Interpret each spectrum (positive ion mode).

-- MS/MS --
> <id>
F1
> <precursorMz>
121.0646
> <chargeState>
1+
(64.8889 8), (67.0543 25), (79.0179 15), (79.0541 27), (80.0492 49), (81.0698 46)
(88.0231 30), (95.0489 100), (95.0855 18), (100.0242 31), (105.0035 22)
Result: The ion is C8H9O+. (p = 1.00). RT = 40 s.
Peak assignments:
  67.0543 C5H7+ loss of C3H2O
  79.0179 C5H3O+ loss of C3H6
  79.0541 C6H7+ loss of C2H2O
  95.0489 C6H7O+ loss of C2H2

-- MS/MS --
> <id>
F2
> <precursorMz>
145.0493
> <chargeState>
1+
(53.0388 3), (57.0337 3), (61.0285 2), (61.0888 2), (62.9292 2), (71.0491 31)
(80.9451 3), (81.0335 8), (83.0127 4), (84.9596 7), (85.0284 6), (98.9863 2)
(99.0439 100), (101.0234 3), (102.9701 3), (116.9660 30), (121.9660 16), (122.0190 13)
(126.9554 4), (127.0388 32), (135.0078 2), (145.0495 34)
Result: The ion is C6H9O4+. (p = 1.00). RT = 44 s.
Peak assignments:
  71.0491 C4H7O+ loss of C2H2O3
  81.0335 C5H5O+ loss of CH2O2 + H2O
  85.0284 C4H5O2+ loss of C2H4O2
  99.0439 C5H7O2+ loss of CH2O2
  127.0388 C6H7O3+ loss of H2O
  145.0495 C6H9O4+ (precursor)

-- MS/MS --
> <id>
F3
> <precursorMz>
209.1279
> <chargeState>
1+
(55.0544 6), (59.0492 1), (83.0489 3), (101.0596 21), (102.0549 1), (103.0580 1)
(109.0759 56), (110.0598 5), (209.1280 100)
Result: Best ion formula, uncertain: C11H17N2O2+. (p = 0.82). RT = 90 s.
Peak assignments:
  55.0544 C4H7+ loss of C7H10N2O2
  83.0489 C5H7O+ loss of C6H10N2O
  101.0596 C5H9O2+ loss of C6H8N2
  109.0759 C6H9N2+ loss of C5H8O2
  110.0598 C6H8NO+ loss of C5H9NO
  209.1280 C11H17N2O2+ (precursor)

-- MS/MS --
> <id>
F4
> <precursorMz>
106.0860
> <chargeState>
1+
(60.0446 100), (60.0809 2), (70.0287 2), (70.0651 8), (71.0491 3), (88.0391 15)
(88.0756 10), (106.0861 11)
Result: Ion C4H12NO2+, likely [M+H]+ of C4H11NO2; structure open. (p = 1.00). RT = 93 s.
Chance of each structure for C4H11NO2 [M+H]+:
  Diethanolamine, OCCNCCO (0.13)
  something else (0.87)
Peak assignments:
  60.0446 C2H6NO+ loss of C2H6O
  70.0651 C4H8N+ loss of 2 H2O
  88.0756 C4H10NO+ loss of H2O
  106.0861 C4H12NO2+ (precursor)

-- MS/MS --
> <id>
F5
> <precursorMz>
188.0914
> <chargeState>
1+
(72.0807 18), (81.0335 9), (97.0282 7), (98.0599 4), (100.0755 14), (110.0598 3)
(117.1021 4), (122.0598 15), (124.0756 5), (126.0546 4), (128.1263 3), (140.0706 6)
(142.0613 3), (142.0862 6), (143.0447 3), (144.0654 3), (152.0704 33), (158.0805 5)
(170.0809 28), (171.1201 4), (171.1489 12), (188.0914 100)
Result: The ion is C8H14NO4+. (p = 1.00). RT = 93 s.
Peak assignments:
  72.0807 C4H10N+ loss of C4H4O4
  81.0335 C5H5O+ loss of C3H9NO3
  97.0282 C5H5O2+ loss of C3H9NO2
  98.0599 C5H8NO+ loss of C3H6O3
  100.0755 C5H10NO+ loss of C3H4O3
  110.0598 C6H8NO+ loss of C2H6O3
  122.0598 C7H8NO+ loss of CH6O3
  124.0756 C7H10NO+ loss of CH2O2 + H2O
  126.0546 C6H8NO2+ loss of C2H6O2
  140.0706 C7H10NO2+ loss of CH4O2
  142.0862 C7H12NO2+ loss of CH2O2
  144.0654 C6H10NO3+ loss of C2H4O
  152.0704 C8H10NO2+ loss of 2 H2O
  158.0805 C7H12NO3+ loss of CH2O
  170.0809 C8H12NO3+ loss of H2O
  188.0914 C8H14NO4+ (precursor)

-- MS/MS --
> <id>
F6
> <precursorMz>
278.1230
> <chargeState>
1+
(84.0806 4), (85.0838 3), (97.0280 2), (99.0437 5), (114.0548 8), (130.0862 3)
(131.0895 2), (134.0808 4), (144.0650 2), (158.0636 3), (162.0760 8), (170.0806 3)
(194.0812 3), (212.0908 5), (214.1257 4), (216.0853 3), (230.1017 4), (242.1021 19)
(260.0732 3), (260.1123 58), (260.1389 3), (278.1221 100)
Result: The ion is C11H20NO7+. (p = 0.96). RT = 95 s.
Peak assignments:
  84.0806 C5H10N+ loss of C6H10O7
  97.0280 C5H5O2+ loss of C6H15NO5
  99.0437 C5H7O2+ loss of C6H13NO5
  114.0548 C5H8NO2+ loss of C6H12O5
  130.0862 C6H12NO2+ loss of C5H8O5
  134.0808 C5H12NO3+ loss of C6H8O4
  144.0650 C6H10NO3+ loss of C5H10O4
  162.0760 C6H12NO4+ loss of C5H8O3
  170.0806 C8H12NO3+ loss of C3H8O4
  194.0812 C10H12NO3+ loss of CH8O4
  212.0908 C10H14NO4+ loss of CH6O3
  230.1017 C10H16NO5+ loss of CH4O2
  242.1021 C11H16NO5+ loss of 2 H2O
  260.1123 C11H18NO6+ loss of H2O
  278.1221 C11H20NO7+ (precursor)

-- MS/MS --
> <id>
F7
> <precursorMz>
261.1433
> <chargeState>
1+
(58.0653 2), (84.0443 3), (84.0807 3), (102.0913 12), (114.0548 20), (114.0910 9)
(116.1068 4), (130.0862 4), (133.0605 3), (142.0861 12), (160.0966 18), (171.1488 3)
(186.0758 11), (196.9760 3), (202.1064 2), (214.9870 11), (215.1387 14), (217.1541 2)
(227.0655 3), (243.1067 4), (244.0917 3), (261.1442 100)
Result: Ion C11H21N2O5+, likely [M+H]+ of C11H20N2O5; structure open. Likely class: Carboxylic acids and derivatives. (p = 0.93). RT = 95 s.
Chance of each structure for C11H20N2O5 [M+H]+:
  O=C(O)C(CCN1CCC1C(=O)O)NCCCO (in silico) (0.16)
  something else (0.84)
Peak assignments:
  58.0653 C3H8N+
  84.0443 C4H6NO+ loss of C7H15NO4
  84.0807 C5H10N+ loss of C6H11NO5
  102.0913 C5H12NO+ loss of C6H9NO4
  114.0548 C5H8NO2+ loss of C6H13NO3
  114.0910 C6H12NO+ loss of C5H9NO4
  116.1068 C6H14NO+ loss of C5H7NO4
  130.0862 C6H12NO2+ loss of C5H9NO3
  133.0605 C4H9N2O3+ loss of C7H12O2
  142.0861 C7H12NO2+ loss of C4H9NO3
  160.0966 C7H14NO3+ loss of C4H7NO2
  171.1488 C9H19N2O+ loss of C2H2O4
  186.0758 C8H12NO4+ loss of C3H9NO
  202.1064 C9H16NO4+ loss of C2H5NO
  215.1387 C10H19N2O3+ loss of CH2O2
  217.1541 C10H21N2O3+ loss of CO2
  261.1442 C11H21N2O5+ (precursor)

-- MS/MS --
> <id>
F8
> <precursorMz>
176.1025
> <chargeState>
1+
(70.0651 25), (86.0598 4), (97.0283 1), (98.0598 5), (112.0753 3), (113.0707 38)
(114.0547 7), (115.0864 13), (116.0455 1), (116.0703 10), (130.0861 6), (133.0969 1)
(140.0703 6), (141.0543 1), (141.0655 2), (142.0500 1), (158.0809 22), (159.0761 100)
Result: [M+H]+, C6H13N3O3, NC(=O)NCCCC(N)C(=O)O, Citrulline [level 2]. RT = 96 s.
Peak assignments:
  70.0651 C4H8N+ loss of C2H6N2O3
  86.0598 C4H8NO+ loss of C2H6N2O2
  113.0707 C5H9N2O+ loss of CH5NO2
  114.0547 C5H8NO2+ loss of CH6N2O
  115.0864 C5H11N2O+ loss of CH3NO2
  116.0703 C5H10NO2+ from *CCCC(N)C(=O)O
  133.0969 C5H13N2O2+ loss of HNCO
  141.0655 C6H9N2O2+ loss of H2O + NH3
  159.0761 C6H11N2O3+ loss of NH3

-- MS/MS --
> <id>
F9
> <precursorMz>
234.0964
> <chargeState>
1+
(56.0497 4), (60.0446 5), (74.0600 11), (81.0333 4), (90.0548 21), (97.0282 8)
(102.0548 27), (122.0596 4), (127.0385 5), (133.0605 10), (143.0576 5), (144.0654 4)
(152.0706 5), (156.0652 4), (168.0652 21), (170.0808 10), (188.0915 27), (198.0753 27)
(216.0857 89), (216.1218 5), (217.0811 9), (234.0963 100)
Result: The ion is C9H16NO6+. (p = 0.99). RT = 96 s.
Peak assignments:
  56.0497 C3H6N+ loss of C6H10O6
  60.0446 C2H6NO+ loss of C7H10O5
  74.0600 C3H8NO+ loss of C6H8O5
  81.0333 C5H5O+ loss of C4H11NO5
  90.0548 C3H8NO2+ loss of C6H8O4
  97.0282 C5H5O2+ loss of C4H11NO4
  102.0548 C4H8NO2+ loss of C5H8O4
  122.0596 C7H8NO+ loss of C2H8O5
  127.0385 C6H7O3+ loss of C3H9NO3
  144.0654 C6H10NO3+ loss of C3H6O3
  152.0706 C8H10NO2+ loss of CH6O4
  156.0652 C7H10NO3+ loss of C2H6O3
  168.0652 C8H10NO3+ loss of CH6O3
  170.0808 C8H12NO3+ loss of CH2O2 + H2O
  188.0915 C8H14NO4+ loss of CH2O2
  198.0753 C9H12NO4+ loss of 2 H2O
  216.0857 C9H14NO5+ loss of H2O
  234.0963 C9H16NO6+ (precursor)

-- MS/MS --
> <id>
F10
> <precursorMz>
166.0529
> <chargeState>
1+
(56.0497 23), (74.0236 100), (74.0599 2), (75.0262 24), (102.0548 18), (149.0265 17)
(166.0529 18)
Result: [M+H]+, C5H11NO3S, CS(=O)CCC(N)C(=O)O, Methionine sulfoxide [level 2]. RT = 97 s.
Peak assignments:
  56.0497 C3H6N+ loss of C2H6O3S
  74.0236 C2H4NO2+ loss of C3H8OS
  74.0599 C3H8NO+ loss of C2H4O2S
  102.0548 C4H8NO2+ from *CCC(N)C(=O)O
  149.0265 C5H9O3S+ loss of NH3
  166.0529 C5H12NO3S+ (precursor)

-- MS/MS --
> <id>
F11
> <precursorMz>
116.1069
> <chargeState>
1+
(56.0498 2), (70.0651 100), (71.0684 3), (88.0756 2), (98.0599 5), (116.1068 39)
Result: The ion is C6H14NO+. (p = 1.00). RT = 98 s.
Peak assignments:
  70.0651 C4H8N+ loss of C2H6O
  116.1068 C6H14NO+ (precursor)

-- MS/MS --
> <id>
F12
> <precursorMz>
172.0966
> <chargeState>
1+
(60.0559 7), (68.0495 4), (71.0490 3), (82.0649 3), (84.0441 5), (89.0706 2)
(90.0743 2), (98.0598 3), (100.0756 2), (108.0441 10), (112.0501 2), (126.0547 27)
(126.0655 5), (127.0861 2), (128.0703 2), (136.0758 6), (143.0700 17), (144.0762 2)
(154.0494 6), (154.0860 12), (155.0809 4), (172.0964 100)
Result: The ion is C8H14NO3+. (p = 0.99). RT = 98 s.
Peak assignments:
  68.0495 C4H6N+ loss of C4H8O3
  71.0490 C4H7O+ loss of C4H7NO2
  82.0649 C5H8N+ loss of C3H6O3
  84.0441 C4H6NO+ loss of C4H8O2
  98.0598 C5H8NO+ loss of C3H6O2
  100.0756 C5H10NO+ loss of C3H4O2
  108.0441 C6H6NO+ loss of C2H8O2
  126.0547 C6H8NO2+ loss of C2H6O
  128.0703 C6H10NO2+ loss of C2H4O
  136.0758 C8H10NO+ loss of 2 H2O
  143.0700 C7H11O3+ loss of CH3N
  154.0860 C8H12NO2+ loss of H2O
  172.0964 C8H14NO3+ (precursor)

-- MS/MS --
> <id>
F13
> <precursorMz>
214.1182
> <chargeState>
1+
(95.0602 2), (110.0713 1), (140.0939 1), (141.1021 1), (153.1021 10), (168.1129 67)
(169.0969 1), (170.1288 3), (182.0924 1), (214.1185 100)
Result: Ion C9H16N3O3+, likely [M+H]+ of C9H15N3O3; structure open. Likely class: Carboxylic acids and derivatives. (p = 0.96). RT = 99 s.
Chance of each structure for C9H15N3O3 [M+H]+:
  2-amino-3-[1-(2-hydroxypropyl)imidazol-4-yl]propanoic acid, CC(O)Cn1cnc(CC(N)C(=O)O)c1 (0.14)
  2-amino-3-[3-(2-hydroxypropyl)imidazol-4-yl]propanoic acid, CC(O)Cn1cncc1CC(N)C(=O)O (0.04)
  something else (0.82)
Peak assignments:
  153.1021 C8H13N2O+ loss of CH3NO2
  168.1129 C8H14N3O+ loss of CH2O2
  214.1185 C9H16N3O3+ (precursor)

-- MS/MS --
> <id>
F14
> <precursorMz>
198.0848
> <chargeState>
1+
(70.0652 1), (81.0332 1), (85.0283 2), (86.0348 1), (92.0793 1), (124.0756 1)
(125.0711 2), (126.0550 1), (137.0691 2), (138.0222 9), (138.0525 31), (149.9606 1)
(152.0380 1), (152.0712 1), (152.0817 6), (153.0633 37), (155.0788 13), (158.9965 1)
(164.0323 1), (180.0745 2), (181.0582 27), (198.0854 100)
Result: [M+Na]+, C6H13N3O3, NC(=O)NCCCC(N)C(=O)O, Citrulline [level 2]. RT = 99 s.
Peak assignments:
  137.0691 C5H10N2NaO+ loss of CH3NO2
  138.0525 C5H9NNaO2+ loss of CH4N2O
  153.0633 C5H10N2NaO2+ loss of CH3NO
  155.0788 C5H12N2NaO2+ loss of HNCO
  180.0745 C6H11N3NaO2+ loss of H2O
  181.0582 C6H10N2NaO3+ loss of NH3
  198.0854 C6H13N3NaO3+ (precursor)

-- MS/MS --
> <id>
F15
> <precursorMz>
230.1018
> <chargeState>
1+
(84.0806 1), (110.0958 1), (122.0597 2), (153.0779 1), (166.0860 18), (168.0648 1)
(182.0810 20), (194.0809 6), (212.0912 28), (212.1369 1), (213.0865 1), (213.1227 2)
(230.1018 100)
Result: Ion C10H16NO5+, likely [M+H]+ of C10H15NO5; structure open. (p = 0.96). RT = 101 s.
Chance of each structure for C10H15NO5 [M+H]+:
  CC1OC(=O)C2(CO)N(C)C(=O)C(C)C12O (0.10)
  Cc1ncc(CO)c(C(O)C(O)CO)c1O (0.09)
  something else (0.81)
Peak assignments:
  84.0806 C5H10N+ loss of C5H6O5
  122.0597 C7H8NO+ loss of C3H8O4
  166.0860 C9H12NO2+ loss of CH2O2 + H2O
  182.0810 C9H12NO3+ loss of CH4O2
  194.0809 C10H12NO3+ loss of 2 H2O
  212.0912 C10H14NO4+ loss of H2O
  230.1018 C10H16NO5+ (precursor)

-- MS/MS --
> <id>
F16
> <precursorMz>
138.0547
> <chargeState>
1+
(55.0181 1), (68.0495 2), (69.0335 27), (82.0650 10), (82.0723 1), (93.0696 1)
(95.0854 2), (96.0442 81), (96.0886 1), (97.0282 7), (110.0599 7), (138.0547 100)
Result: The ion is C7H8NO2+. (p = 1.00). RT = 102 s.
Peak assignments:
  69.0335 C4H5O+ loss of C3H3NO
  82.0650 C5H8N+ loss of C2O2
  96.0442 C5H6NO+ loss of C2H2O
  97.0282 C5H5O2+ loss of C2H3N
  110.0599 C6H8NO+ loss of CO
  138.0547 C7H8NO2+ (precursor)

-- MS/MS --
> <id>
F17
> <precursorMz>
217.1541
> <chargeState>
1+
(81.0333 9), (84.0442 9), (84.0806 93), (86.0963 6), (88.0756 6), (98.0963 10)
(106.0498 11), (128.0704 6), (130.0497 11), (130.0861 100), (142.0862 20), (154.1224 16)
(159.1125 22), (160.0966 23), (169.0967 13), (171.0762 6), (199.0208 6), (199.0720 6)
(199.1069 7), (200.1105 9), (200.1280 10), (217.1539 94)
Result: Ion C10H21N2O3+, likely [M+H]+ of C10H20N2O3; structure open. (p = 0.95). RT = 103 s.
Chance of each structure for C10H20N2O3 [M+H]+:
  CC(=O)CCNCCCCC(N)C(=O)O (in silico) (0.13)
  Lys-C4:0, CCCC(=O)NC(CCCCN)C(=O)O (0.07)
  something else (0.80)
Peak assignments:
  81.0333 C5H5O+ loss of C5H16N2O2
  84.0442 C4H6NO+ loss of C6H15NO2
  84.0806 C5H10N+ loss of C5H11NO3
  86.0963 C5H12N+ loss of C5H9NO3
  88.0756 C4H10NO+ loss of C6H11NO2
  98.0963 C6H12N+ loss of C4H9NO3
  106.0498 C3H8NO3+ loss of C7H13N
  128.0704 C6H10NO2+ loss of C4H11NO
  130.0497 C5H8NO3+ loss of C5H13N
  130.0861 C6H12NO2+ loss of C4H9NO
  142.0862 C7H12NO2+ loss of C3H9NO
  154.1224 C9H16NO+ loss of CH5NO2
  159.1125 C7H15N2O2+ loss of C3H6O
  160.0966 C7H14NO3+ loss of C3H7N
  169.0967 C8H13N2O2+ loss of C2H8O
  200.1280 C10H18NO3+ loss of NH3
  217.1539 C10H21N2O3+ (precursor)

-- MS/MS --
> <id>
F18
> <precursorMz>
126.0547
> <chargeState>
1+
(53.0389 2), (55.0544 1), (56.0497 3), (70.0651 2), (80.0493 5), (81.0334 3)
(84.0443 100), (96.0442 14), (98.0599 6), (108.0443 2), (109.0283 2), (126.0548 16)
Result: The ion is C6H8NO2+. (p = 1.00). RT = 103 s.
Peak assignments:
  80.0493 C5H6N+ loss of CH2O2
  84.0443 C4H6NO+ loss of C2H2O
  96.0442 C5H6NO+ loss of CH2O
  98.0599 C5H8NO+ loss of CO
  126.0548 C6H8NO2+ (precursor)

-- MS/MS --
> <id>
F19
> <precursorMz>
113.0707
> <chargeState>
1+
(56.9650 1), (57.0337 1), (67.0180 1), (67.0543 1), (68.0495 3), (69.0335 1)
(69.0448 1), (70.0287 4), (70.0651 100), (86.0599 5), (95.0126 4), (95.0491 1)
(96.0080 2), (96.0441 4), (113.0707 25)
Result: The ion is C5H9N2O+. May be an in-source fragment. (p = 1.00). RT = 104 s.
Peak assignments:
  70.0651 C4H8N+ loss of HNCO
  86.0599 C4H8NO+ loss of HCN
  96.0441 C5H6NO+ loss of NH3
  113.0707 C5H9N2O+ (precursor)

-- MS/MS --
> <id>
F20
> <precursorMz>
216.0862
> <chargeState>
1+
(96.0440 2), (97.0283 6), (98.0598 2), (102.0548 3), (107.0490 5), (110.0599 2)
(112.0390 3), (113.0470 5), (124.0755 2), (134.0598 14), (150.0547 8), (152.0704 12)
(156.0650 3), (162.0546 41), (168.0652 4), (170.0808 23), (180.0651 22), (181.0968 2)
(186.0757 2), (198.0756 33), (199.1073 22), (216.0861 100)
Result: The ion is C9H14NO5+. (p = 1.00). RT = 104 s.
Peak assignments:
  96.0440 C5H6NO+ loss of C4H8O4
  97.0283 C5H5O2+ loss of C4H9NO3
  98.0598 C5H8NO+ loss of C4H6O4
  102.0548 C4H8NO2+ loss of C5H6O3
  107.0490 C7H7O+ loss of C2H7NO4
  110.0599 C6H8NO+ loss of C3H6O4
  112.0390 C5H6NO2+ loss of C4H8O3
  124.0755 C7H10NO+ loss of C2H4O4
  134.0598 C8H8NO+ loss of CH6O4
  150.0547 C8H8NO2+ loss of CH6O3
  152.0704 C8H10NO2+ loss of CH2O2 + H2O
  156.0650 C7H10NO3+ loss of C2H4O2
  162.0546 C9H8NO2+ loss of 3 H2O
  168.0652 C8H10NO3+ loss of CH4O2
  170.0808 C8H12NO3+ loss of CH2O2
  180.0651 C9H10NO3+ loss of 2 H2O
  186.0757 C8H12NO4+ loss of CH2O
  198.0756 C9H12NO4+ loss of H2O
  216.0861 C9H14NO5+ (precursor)

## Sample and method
Source: Homo sapiens
Preparation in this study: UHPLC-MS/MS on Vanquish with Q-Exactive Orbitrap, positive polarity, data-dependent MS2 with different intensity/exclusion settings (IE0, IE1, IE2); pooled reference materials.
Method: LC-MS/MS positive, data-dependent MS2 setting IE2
Treatment: vegan diet
Extract: wet
Material: stool
Study: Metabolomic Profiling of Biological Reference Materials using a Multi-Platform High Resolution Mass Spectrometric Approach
